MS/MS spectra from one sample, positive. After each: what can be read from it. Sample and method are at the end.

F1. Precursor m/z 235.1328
93.0704=575(C7H9+ (C7H10O3 lost)) 95.0860=506(C7H11+ (C7H8O3 lost)) 105.0702=758(C8H9+ (C6H10O3 lost)) 107.0858=832(C8H11+ (C6H8O3 lost)) 109.0651=559(C7H9O+ (C7H10O2 lost)) 119.0857=921(C9H11+ (C5H8O3 lost))
121.1013=599 131.0856=536 133.1012=999 135.0804=514 145.1012=625 147.1168=694(C11H15+ (C3H4O3 lost))
149.0960=602 159.1168=617 161.0961=586(C11H13O+ (C3H6O2 lost)) 175.0755=508 175.1118=807(C12H15O+ (C2H4O2 lost)) 177.0909=584(C11H13O2+ (C3H6O lost))
189.1274=776(C13H17O+ (CH2O2 lost)) 191.1066=685(C12H15O2+ (C2H4O lost)) 217.1217=544 235.1328=904(C14H19O3+ (precursor))
Annotation: Level 3: related to the [M+H-H2O]+ ion of artemisinin, CC1CCC2C(C)C(=O)OC3OC4(C)CCC1C32OO4, with -CH2O (-30.0106 Da). (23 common, 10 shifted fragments) That gives C14H19O3+. The formula is firmer than the structure. RT 194 s.

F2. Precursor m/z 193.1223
81.0703=351(C6H9+ (C6H8O2 lost)) 91.0546=365(C7H7+ (C5H10O2 lost)) 93.0702=850(C7H9+ (C5H8O2 lost)) 95.0859=343(C7H11+ (C5H6O2 lost)) 105.0701=618(C8H9+ (C4H8O2 lost)) 107.0858=870(C8H11+ (C4H6O2 lost))
109.0651=345(C7H9O+ (C5H8O lost)) 119.0856=671(C9H11+ (C3H6O2 lost)) 121.1012=489 131.0855=320 133.1011=999 135.0804=779
135.1167=885(C10H15+ (C2H2O2 lost)) 137.0960=331(C9H13O+ (C3H4O lost)) 147.0803=395 147.1167=864(C11H15+ (CH2O2 lost)) 149.0960=678 152.0703=500
175.1116=505(C12H15O+ (H2O lost)) 177.0544=400 177.0907=345(C11H13O2+ (CH4 lost)) 193.1219=903(C12H17O2+ (precursor))
Annotation: The ion is C12H17O2+. Estimated probability 1.00. RT 195 s.

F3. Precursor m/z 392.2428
60.0451=149 74.0970=396 95.0860=88(C7H11+) 109.1014=258(C8H13+) 119.0857=83(C9H11+) 133.1012=89
137.0596=133(C8H9O2+) 145.1012=142 147.0804=999 148.0841=111 161.0959=98(C11H13O+) 163.1115=99(C11H15O+)
173.0963=103(C12H13O+) 175.1116=160(C12H15O+) 187.1116=313(C13H15O+) 251.1791=223(C19H23+ (C3H11NO5 lost)) 269.1895=511 270.1920=140
297.1842=150 315.1944=171 332.2219=154(C20H30NO3+ (C2H4O2 lost)) 392.2437=683(C22H34NO5+ (precursor))
Annotation: The ion is C22H34NO5+. Class: Prenol lipids. Estimated probability 1.00. RT 195 s.

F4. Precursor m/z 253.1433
81.0704=670(C6H9+ (C8H12O4 lost)) 85.0653=501(C5H9O+ (C9H12O3 lost)) 93.0703=660(C7H9+ (C7H12O4 lost)) 95.0859=734(C7H11+ (C7H10O4 lost)) 97.0652=439(C6H9O+ (C8H12O3 lost)) 105.0702=707(C8H9+ (C6H12O4 lost))
107.0858=999(C8H11+ (C6H10O4 lost)) 109.0650=652(C7H9O+ (C7H12O3 lost)) 119.0856=838(C9H11+ (C5H10O4 lost)) 121.1013=650 123.0806=623 131.0856=470
133.1012=818 135.0804=549 147.1168=728(C11H15+ (C3H6O4 lost)) 149.0960=631 175.1117=770(C12H15O+ (C2H6O3 lost)) 189.1272=597(C13H17O+ (CH2O2 + H2O lost))
191.1065=497(C12H15O2+ (C2H6O2 lost)) 193.1220=753(C12H17O2+ (C2H4O2 lost)) 207.1374=509 235.1324=516(C14H19O3+ (H2O lost))
Annotation: Level 3: related to the [M+H-H2O]+ ion of artemisinin, CC1CCC2C(C)C(=O)OC3OC4(C)CCC1C32OO4, with -C (-12.0000 Da). (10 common, 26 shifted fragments) Ion formula C14H21O4+. The formula is firmer than the structure. RT 196 s.

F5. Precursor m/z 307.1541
59.0498=999(C3H7O+) 74.0970=155 93.0702=112(C7H9+) 107.0858=146(C8H11+) 109.0650=115(C7H9O+ (C10H14O4 lost)) 123.0805=115
133.1012=106 135.0804=112 145.1011=109 151.0753=129(C9H11O2+ (C8H12O3 lost)) 157.1010=116(C12H13+ (C5H10O5 lost)) 159.1166=111
161.0959=122(C11H13O+ (C6H10O4 lost)) 173.0960=113(C12H13O+ (C5H10O4 lost)) 175.1117=127(C12H15O+ (C5H8O4 lost)) 203.1064=112(C13H15O2+ (C4H8O3 lost)) 243.1384=145(C16H19O2+ (CH2O2 + H2O lost)) 245.1177=110(C15H17O3+ (C2H6O2 lost))
245.1538=109(C16H21O2+ (CH2O3 lost)) 248.1251=170 275.0921=111 307.1559=314(C17H23O5+ (precursor))
Annotation: Ion C17H23O5+, likely [M+H]+ of C17H22O5; structure open. Estimated probability 0.73. RT 196 s.
Chance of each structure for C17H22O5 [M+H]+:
- 0.12 Tenulin, CC1CC2OC(=O)C3(C)C2C(OC3(C)O)C2(C)C(=O)C=CC12
- 0.05 CC1CCC23C4C(=O)OC2(C1)OC1OC(=O)C4C1(C)C3(C)C
- 0.04 CC1CCC2C(=C3CC3)C(=O)OC3OC4(C)CCC1C32OO4
- 0.79 not listed

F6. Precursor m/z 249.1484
93.0703=544(C7H9+ (C8H12O3 lost)) 105.0701=519(C8H9+ (C7H12O3 lost)) 107.0858=566(C8H11+ (C7H10O3 lost)) 109.0650=436(C7H9O+ (C8H12O2 lost)) 112.1122=759 119.0856=627(C9H11+ (C6H10O3 lost))
131.0856=430 133.1012=455 135.0804=441 137.0596=571(C8H9O2+ (C7H12O lost)) 145.1011=634 147.0804=745
159.1167=623 161.0597=999(C10H9O2+ (C5H12O lost)) 161.0958=498(C11H13O+ (C4H8O2 lost)) 175.1117=571(C12H15O+ (C3H6O2 lost)) 189.1273=481(C13H17O+ (C2H4O2 lost)) 191.1065=488(C12H15O2+ (C3H6O lost))
194.1901=492 203.1066=745(C13H15O2+ (C2H6O lost)) 205.1220=659(C13H17O2+ (C2H4O lost)) 249.1480=523(C15H21O3+ (precursor))
Annotation: Ion C15H21O3+, likely [M+H]+ of C15H20O3; structure open. Estimated probability 0.94. RT 198 s.
Chance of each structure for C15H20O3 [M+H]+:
- 0.19 Eremofortin B, CC(C)=C1CC2(C)C(=CC1=O)C1OC1C(O)C2C (in silico)
- 0.81 not listed

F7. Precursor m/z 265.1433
59.0498=230(C3H7O+) 98.0968=235 99.0444=324(C5H7O2+ (C10H14O2 lost)) 105.0702=238(C8H9+ (C7H12O4 lost)) 107.0858=279(C8H11+ (C7H10O4 lost)) 109.0650=240(C7H9O+ (C8H12O3 lost))
119.0856=276(C9H11+ (C6H10O4 lost)) 121.0285=228(C7H5O2+ (C8H16O2 lost)) 123.0806=223 133.1012=249 145.1012=259 149.0233=999(C8H5O3+ (C7H16O lost))
149.0961=228 159.1168=313 161.0960=280(C11H13O+ (C4H8O3 lost)) 175.1116=257(C12H15O+ (C3H6O3 lost)) 191.1066=258(C12H15O2+ (C3H6O2 lost)) 201.1272=224(C14H17O+ (CH2O2 + H2O lost))
205.1222=253(C13H17O2+ (C2H4O2 lost)) 219.1379=273(C14H19O2+ (CH2O2 lost)) 247.1327=224(C15H19O3+ (H2O lost)) 265.1430=265(C15H21O4+ (precursor))
Annotation: The ion is C15H21O4+. Estimated probability 1.00. RT 198 s.

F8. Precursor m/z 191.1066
87.0445=344(C4H7O2+ (C8H8 lost)) 91.0546=375(C7H7+ (C5H8O2 lost)) 93.0703=441(C7H9+ (C5H6O2 lost)) 105.0701=655(C8H9+ (C4H6O2 lost)) 107.0858=432(C8H11+ (C4H4O2 lost)) 119.0856=504(C9H11+ (C3H4O2 lost))
121.0648=269(C8H9O+ (C4H6O lost)) 121.1013=249 131.0855=991 133.1011=890 135.0804=513 135.1168=267(C10H15+ (C2O2 lost))
145.1011=936 147.0804=521 147.1167=649(C11H15+ (CO2 lost)) 149.0961=340 152.0703=273 163.1115=241(C11H15O+ (CO lost))
173.0595=369 173.0959=284(C12H13O+ (H2O lost)) 175.1116=362 191.1062=999(C12H15O2+ (precursor))
Annotation: The ion is C12H15O2+. Estimated probability 1.00. RT 198 s.

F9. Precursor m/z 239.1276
71.0497=433(C4H7O+ (C9H12O3 lost)) 81.0704=462(C6H9+ (C7H10O4 lost)) 93.0703=558(C7H9+ (C6H10O4 lost)) 95.0495=445(C6H7O+ (C7H12O3 lost)) 95.0860=517(C7H11+ (C6H8O4 lost)) 99.0444=999(C5H7O2+ (C8H12O2 lost))
105.0702=446(C8H9+ (C5H10O4 lost)) 107.0858=992(C8H11+ (C5H8O4 lost)) 109.0651=383(C7H9O+ (C6H10O3 lost)) 119.0856=720(C9H11+ (C4H8O4 lost)) 121.1013=513 123.0806=721
133.1012=535 135.0804=420 159.1170=391 161.0961=419(C11H13O+ (C2H6O3 lost)) 163.1115=451(C11H15O+ (C2H4O3 lost)) 167.1064=393(C10H15O2+ (C3H4O2 lost))
175.1117=482(C12H15O+ (CH2O2 + H2O lost)) 179.1065=464(C11H15O2+ (C2H4O2 lost)) 193.1219=484(C12H17O2+ (CH2O2 lost)) 221.1154=425
Annotation: The ion is C13H19O4+. Estimated probability 1.00. RT 199 s.

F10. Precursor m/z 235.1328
81.0704=578(C6H9+ (C8H10O3 lost)) 93.0703=643(C7H9+ (C7H10O3 lost)) 95.0859=622(C7H11+ (C7H8O3 lost)) 105.0702=836(C8H9+ (C6H10O3 lost)) 107.0494=533 107.0857=931(C8H11+ (C6H8O3 lost))
119.0857=936(C9H11+ (C5H8O3 lost)) 121.1013=608 131.0856=685 133.1012=999 135.0804=656 145.1012=675
147.1167=737(C11H15+ (C3H4O3 lost)) 149.0961=619 159.1167=615 161.0961=595(C11H13O+ (C3H6O2 lost)) 175.1116=932(C12H15O+ (C2H4O2 lost)) 177.0908=626(C11H13O2+ (C3H6O lost))
189.1273=805(C13H17O+ (CH2O2 lost)) 191.1065=686(C12H15O2+ (C2H4O lost)) 217.1218=540 235.1324=988(C14H19O3+ (precursor))
Annotation: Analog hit: artemisinin | CC1CCC2C(C)C(=O)OC3OC4(C)CCC1C32OO4 | [M+H-H2O]+ | delta -30.0106 | -CH2O. 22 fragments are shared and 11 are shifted. That gives C14H19O3+. The formula is firmer than the structure. May be an in-source fragment of F4. RT 200 s.

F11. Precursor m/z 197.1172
55.0185=671(C3H3O+ (C8H14O2 lost)) 67.0549=362(C5H7+ (C6H10O3 lost)) 69.0705=453(C5H9+ (C6H8O3 lost)) 74.0970=298 81.0704=370(C6H9+ (C5H8O3 lost)) 91.0547=346(C7H7+ (C4H10O3 lost))
93.0703=403(C7H9+ (C4H8O3 lost)) 95.0859=360(C7H11+ (C4H6O3 lost)) 97.0651=999(C6H9O+ (C5H8O2 lost)) 105.0701=343(C8H9+ (C3H8O3 lost)) 107.0858=624(C8H11+ (C3H6O3 lost)) 109.1014=529(C8H13+ (C3H4O3 lost))
133.1012=774 135.1168=319(C10H15+ (CH2O3 lost)) 136.0215=513 137.0960=439(C9H13O+ (C2H4O2 lost)) 143.0854=299(C11H11+ (3 H2O lost)) 151.1117=479(C10H15O+ (CH2O2 lost))
161.0960=316(C11H13O+ (2 H2O lost)) 179.1064=752(C11H15O2+ (H2O lost)) 179.9935=495 197.1171=506(C11H17O3+ (precursor))
Annotation: The ion is C11H17O3+. Estimated probability 0.98. RT 201 s.

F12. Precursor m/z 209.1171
71.0497=230(C4H7O+ (C8H10O2 lost)) 81.0704=163(C6H9+ (C6H8O3 lost)) 93.0703=297(C7H9+ (C5H8O3 lost)) 95.0496=337(C6H7O+ (C6H10O2 lost)) 95.0859=171(C7H11+ (C5H6O3 lost)) 99.0444=999(C5H7O2+ (C7H10O lost))
105.0702=186(C8H9+ (C4H8O3 lost)) 107.0858=280(C8H11+ (C4H6O3 lost)) 109.0651=262(C7H9O+ (C5H8O2 lost)) 121.1014=232 123.0806=184 125.0598=144(C7H9O2+ (C5H8O lost))
133.1012=179 135.0804=225 145.1012=169 149.0962=194 151.0753=195(C9H11O2+ (C3H6O lost)) 151.1118=196(C10H15O+ (C2H2O2 lost))
163.1116=233(C11H15O+ (CH2O2 lost)) 169.1219=190 191.1064=153(C12H15O2+ (H2O lost)) 209.1146=245
Annotation: The ion is C12H17O3+. Estimated probability 0.97. RT 202 s.

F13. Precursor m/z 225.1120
55.0185=119(C3H3O+ (C9H14O3 lost)) 57.0341=96(C3H5O+ (C9H12O3 lost)) 69.0705=246(C5H9+ (C7H8O4 lost)) 81.0704=95(C6H9+ (C6H8O4 lost)) 85.0289=999(C4H5O2+ (C8H12O2 lost)) 93.0703=89(C7H9+ (C5H8O4 lost))
95.0859=108(C7H11+ (C5H6O4 lost)) 97.0651=371(C6H9O+ (C6H8O3 lost)) 99.0444=104(C5H7O2+ (C7H10O2 lost)) 107.0858=127(C8H11+ (C4H6O4 lost)) 119.0857=109(C9H11+ (C3H6O4 lost)) 121.1012=133
123.0805=107 141.0909=117(C8H13O2+ (C4H4O2 lost)) 149.0960=169 166.1224=158 168.1382=108 179.1063=89(C11H15O2+ (CH2O2 lost))
181.1225=89(C11H17O2+ (CO2 lost)) 184.1335=85 185.0713=203 213.0655=102
Annotation: The ion is C12H17O4+. Estimated probability 1.00. RT 203 s.

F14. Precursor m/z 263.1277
98.0968=297 105.0702=234(C8H9+ (C7H10O4 lost)) 107.0858=250(C8H11+ (C7H8O4 lost)) 119.0857=256(C9H11+ (C6H8O4 lost)) 131.0856=247 133.1012=217
135.0804=235 145.1011=279 149.0233=999(C8H5O3+ (C7H14O lost)) 157.1011=217(C12H13+ (C3H6O4 lost)) 159.1168=322 161.0961=246(C11H13O+ (C4H6O3 lost))
171.1168=224(C13H15+ (C2H4O4 lost)) 173.1324=320(C13H17+ (C2H2O4 lost)) 175.1117=276(C12H15O+ (C3H4O3 lost)) 201.1273=337(C14H17O+ (CH2O3 lost)) 205.1217=221 207.0651=257(C11H11O4+ (C4H8 lost))
217.1221=381(C14H17O2+ (CH2O2 lost)) 219.1378=445(C14H19O2+ (CO2 lost)) 247.1329=305 263.1274=434(C15H19O4+ (precursor))
Annotation: The ion is C15H19O4+. Estimated probability 1.00. RT 203 s.

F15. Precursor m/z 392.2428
58.0658=140 74.0970=999 95.0859=155(C7H11+) 107.0858=231(C8H11+) 109.1015=200(C8H13+) 119.0857=146(C9H11+)
133.1012=209 135.0804=261 137.0598=144(C8H9O2+) 147.0804=437 149.0961=162 187.1115=145(C13H15O+)
199.1478=141(C15H19+ (C7H15NO5 lost)) 213.1274=140(C15H17O+ (C7H17NO4 lost)) 227.1430=158(C16H19O+ (C6H15NO4 lost)) 241.1945=194 251.1790=219(C19H23+ (C3H11NO5 lost)) 269.1892=415
287.1989=192 297.1842=167 315.1947=391 392.2453=526(C22H34NO5+ (precursor))
Annotation: The ion is C22H34NO5+. Class: Prenol lipids. Estimated probability 1.00. RT 203 s.

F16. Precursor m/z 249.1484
93.0703=684(C7H9+ (C8H12O3 lost)) 95.0859=999(C7H11+ (C8H10O3 lost)) 105.0701=541(C8H9+ (C7H12O3 lost)) 107.0858=616(C8H11+ (C7H10O3 lost)) 119.0856=699(C9H11+ (C6H10O3 lost)) 121.1013=517
133.1012=551 135.0804=494 145.1011=669 147.0804=714 147.1167=538(C11H15+ (C4H6O3 lost)) 149.0961=474
159.1168=599 161.0959=531(C11H13O+ (C4H8O2 lost)) 175.1117=495(C12H15O+ (C3H6O2 lost)) 189.1273=654(C13H17O+ (C2H4O2 lost)) 191.1065=470(C12H15O2+ (C3H6O lost)) 203.1427=595(C14H19O+ (CH2O2 lost))
205.1221=791(C13H17O2+ (C2H4O lost)) 231.1376=597(C15H19O2+ (H2O lost)) 233.1171=459(C14H17O3+ (CH4 lost)) 249.1480=831(C15H21O3+ (precursor))
Annotation: The ion is C15H21O3+. Estimated probability 1.00. RT 203 s.

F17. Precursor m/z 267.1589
81.0704=92(C6H9+ (C9H14O4 lost)) 91.0546=396(C7H7+ (C8H16O4 lost)) 93.0703=99(C7H9+ (C8H14O4 lost)) 95.0859=999(C7H11+ (C8H12O4 lost)) 107.0858=170(C8H11+ (C7H12O4 lost)) 109.0650=96(C7H9O+ (C8H14O3 lost))
119.0856=116(C9H11+ (C6H12O4 lost)) 121.1013=153 123.0805=256 125.0598=97(C7H9O2+ (C8H14O2 lost)) 145.1011=93 147.0804=211
149.0961=121 161.0960=95(C11H13O+ (C4H10O3 lost)) 175.1479=100(C13H19+ (C2H4O4 lost)) 193.0857=232(C11H13O3+ (C4H10O lost)) 203.1428=240(C14H19O+ (CH2O2 + H2O lost)) 210.1275=203
221.1534=117(C14H21O2+ (CH2O2 lost)) 231.1377=117(C15H19O2+ (2 H2O lost)) 249.1482=221(C15H21O3+ (H2O lost)) 267.1607=215(C15H23O4+ (precursor))
Annotation: Ion C15H23O4+, likely [M+H]+ of C15H22O4; structure open. Estimated probability 0.81. RT 204 s.

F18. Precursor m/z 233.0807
105.0701=151(C8H9+ (C5H4O4 lost)) 107.0857=127 119.0856=169(C9H11+ (C4H2O4 lost)) 120.0557=161 131.0855=156 133.1011=145
143.0854=154(C11H11+ (C2H2O4 lost)) 145.1011=182 147.1167=134 159.1167=161 161.0959=140(C11H13O+ (C2O3 lost)) 173.0960=267
175.0752=618(C11H11O2+ (C2H2O2 lost)) 175.1115=245 187.0752=388(C12H11O2+ (CH2O2 lost)) 187.1114=141 189.0909=191(C12H13O2+ (CO2 lost)) 189.1270=188
191.0701=220(C11H11O3+ (C2H2O lost)) 215.0699=999(C13H11O3+ (H2O lost)) 216.0736=160 233.0805=402(C13H13O4+ (precursor))
Annotation: The ion is C13H13O4+. Estimated probability 0.99. RT 205 s.
Chance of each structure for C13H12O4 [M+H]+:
- 0.14 Salfredin B11, CC1(C)C=Cc2c(cc3c(c2O)C(=O)OC3)O1
- 0.03 C=C(C=O)C1Cc2c(ccc(C(C)=O)c2O)O1
- 0.83 not listed

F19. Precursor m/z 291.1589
97.0652=259(C6H9O+ (C11H14O3 lost)) 107.0858=211(C8H11+ (C9H12O4 lost)) 135.0805=207 137.0597=222(C8H9O2+ (C9H14O2 lost)) 145.1011=222 157.1012=228(C12H13+ (C5H10O4 lost))
159.1169=321 163.0754=229(C10H11O2+ (C7H12O2 lost)) 169.1010=210(C13H13+ (C4H10O4 lost)) 175.1116=269(C12H15O+ (C5H8O3 lost)) 185.1325=258(C14H17+ (C3H6O4 lost)) 187.1118=295(C13H15O+ (C4H8O3 lost))
189.0909=232(C12H13O2+ (C5H10O2 lost)) 199.1479=277(C15H19+ (C2H4O4 lost)) 209.1326=223(C16H17+ (CH6O4 lost)) 217.1585=205(C15H21O+ (C2H2O3 lost)) 227.1429=999(C16H19O+ (CH2O2 + H2O lost)) 228.1466=211
233.1170=226(C14H17O3+ (C3H6O lost)) 245.1534=891(C16H21O2+ (CH2O2 lost)) 273.1486=265(C17H21O3+ (H2O lost)) 291.1589=631(C17H23O4+ (precursor))
Annotation: The ion is C17H23O4+. Estimated probability 1.00. RT 206 s.

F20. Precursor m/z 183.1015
55.0549=103(C4H7+ (C6H8O3 lost)) 56.0502=88 67.0549=113(C5H7+ (C5H8O3 lost)) 81.0704=181(C6H9+ (C4H6O3 lost)) 85.0289=89(C4H5O2+ (C6H10O lost)) 93.0703=189(C7H9+ (C3H6O3 lost))
95.0859=318(C7H11+ (C3H4O3 lost)) 99.0444=97(C5H7O2+ (C5H8O lost)) 105.0702=126(C8H9+ (C2H6O3 lost)) 107.0858=95(C8H11+ (C2H4O3 lost)) 109.1015=229(C8H13+ (C2H2O3 lost)) 113.9639=89
119.0857=312(C9H11+ (CH2O2 + H2O lost)) 120.0445=111 121.1013=99 123.0806=999 124.0839=94 137.0961=324(C9H13O+ (CH2O2 lost))
147.0804=138 157.1011=85 165.0910=271(C10H13O2+ (H2O lost)) 183.1012=83(C10H15O3+ (precursor))
Annotation: The ion is C10H15O3+. Estimated probability 1.00. RT 206 s.

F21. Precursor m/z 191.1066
91.0547=277(C7H7+ (C5H8O2 lost)) 93.0703=409(C7H9+ (C5H6O2 lost)) 105.0702=634(C8H9+ (C4H6O2 lost)) 107.0858=462(C8H11+ (C4H4O2 lost)) 109.0651=971(C7H9O+ (C5H6O lost)) 117.0701=204(C9H9+ (C3H6O2 lost))
119.0857=414(C9H11+ (C3H4O2 lost)) 121.0650=270(C8H9O+ (C4H6O lost)) 121.1013=199 131.0856=457 133.1012=585 135.0805=720
145.1012=999 147.0805=280 147.1168=512(C11H15+ (CO2 lost)) 149.0962=256 152.0706=259 163.1116=196(C11H15O+ (CO lost))
173.0597=205 173.0961=202(C12H13O+ (H2O lost)) 175.1118=243 191.1064=877(C12H15O2+ (precursor))
Annotation: The ion is C12H15O2+. Estimated probability 1.00. RT 206 s.

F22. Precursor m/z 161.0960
69.0341=128(C4H5O+ (C7H8 lost)) 79.0548=270(C6H7+ (C5H6O lost)) 81.0705=166(C6H9+ (C5H4O lost)) 91.0547=356(C7H7+ (C4H6O lost)) 93.0703=357(C7H9+ (C4H4O lost)) 105.0338=294(C7H5O+ (C4H8 lost))
105.0702=852(C8H9+ (C3H4O lost)) 107.0495=135(C7H7O+ (C4H6 lost)) 107.0858=614(C8H11+ (C3H2O lost)) 117.0701=310(C9H9+ (C2H4O lost)) 119.0857=510(C9H11+ (C2H2O lost)) 121.0650=241(C8H9O+ (C3H4 lost))
121.1014=272 133.0648=579(C9H9O+ (C2H4 lost)) 133.1012=342 135.0805=466 135.1169=169 139.9821=200
143.0855=140(C11H11+ (H2O lost)) 145.0649=161(C10H9O+ (CH4 lost)) 145.1012=365 161.0959=999(C11H13O+ (precursor))
Annotation: The ion is C11H13O+. Estimated probability 1.00. RT 207 s.

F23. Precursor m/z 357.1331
57.0706=69(C4H9+) 74.0970=746 75.1003=45 109.0651=67(C7H9O+) 121.1014=62 137.0597=999(C8H9O2+)
138.0631=97 147.0804=62 149.0963=49 151.0389=71(C8H7O3+) 157.0646=47(C11H9O+) 175.0754=374(C11H11O2+ (C9H10O4 lost))
176.0792=49 187.0756=90(C12H11O2+ (C8H10O4 lost)) 189.0910=80(C12H13O2+ (C8H8O4 lost)) 203.0699=51(C12H11O3+ (C8H10O3 lost)) 215.0701=48(C13H11O3+ (C7H10O3 lost)) 231.1381=53
233.0806=92(C13H13O4+ (C7H8O2 lost)) 279.0965=72 311.1276=99(C19H19O4+ (CH2O2 lost)) 357.1305=59(C20H21O6+ (precursor))
Annotation: The ion is C20H21O6+. Estimated probability 1.00. RT 207 s.
Chance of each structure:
- 0.24 Pluviatilol, COc1cc(C2OCC3C(c4ccc5c(c4)OCO5)OCC23)ccc1O as [M+H]+
- 0.09 6-hydroxypinoresinol, COc1cc(C2OCC3C2COC3(O)c2ccc(O)c(OC)c2)ccc1O as [M+H-H2O]+
- 0.67 not listed

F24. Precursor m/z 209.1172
71.0497=240(C4H7O+ (C8H10O2 lost)) 81.0704=178(C6H9+ (C6H8O3 lost)) 93.0703=232(C7H9+ (C5H8O3 lost)) 95.0496=336(C6H7O+ (C6H10O2 lost)) 95.0859=115(C7H11+ (C5H6O3 lost)) 99.0444=999(C5H7O2+ (C7H10O lost))
105.0701=173(C8H9+ (C4H8O3 lost)) 107.0858=301(C8H11+ (C4H6O3 lost)) 109.0650=470(C7H9O+ (C5H8O2 lost)) 119.0857=121(C9H11+ (C3H6O3 lost)) 121.1013=169 133.1011=154
135.0805=177 145.1012=314 147.1169=111(C11H15+ (CH2O3 lost)) 149.0961=225 151.0753=168(C9H11O2+ (C3H6O lost)) 151.1118=246(C10H15O+ (C2H2O2 lost))
163.1115=412(C11H15O+ (CH2O2 lost)) 169.1217=148 191.1062=306(C12H15O2+ (H2O lost)) 209.1149=269
Annotation: The ion is C12H17O3+. Estimated probability 1.00. RT 207 s.

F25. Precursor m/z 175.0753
91.0547=123(C7H7+ (C4H4O2 lost)) 93.0703=111(C7H9+ (C4H2O2 lost)) 105.0702=188(C8H9+ (C3H2O2 lost)) 107.0859=94 115.0545=111(C9H7+ (C2H4O2 lost)) 117.0701=129(C9H9+ (C2H2O2 lost))
119.0857=210(C9H11+ (C2O2 lost)) 121.0649=109(C8H9O+ (C3H2O lost)) 129.0700=77(C10H9+ (CH2O2 lost)) 131.0856=184 133.1012=157 145.0285=73(C9H5O2+ (C2H6 lost))
145.0648=80(C10H9O+ (CH2O lost)) 147.0804=132 147.1167=70 149.0597=77(C9H9O2+ (C2H2 lost)) 149.0962=94 157.1012=81
159.0806=69 159.1168=103 160.0518=369(C10H8O2+•) 175.0753=999(C11H11O2+ (precursor))
Annotation: The ion is C11H11O2+. Estimated probability 1.00. RT 208 s.

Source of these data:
Source given for the study: environmental samples
MS platform: Q Exactive HF
Preparation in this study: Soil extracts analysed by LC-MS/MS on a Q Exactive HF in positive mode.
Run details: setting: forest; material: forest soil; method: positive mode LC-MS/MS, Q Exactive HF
Study: Tuebingen Forest Soil Meta-Metabolome
Keywords: Soil, Meta-Metabolome
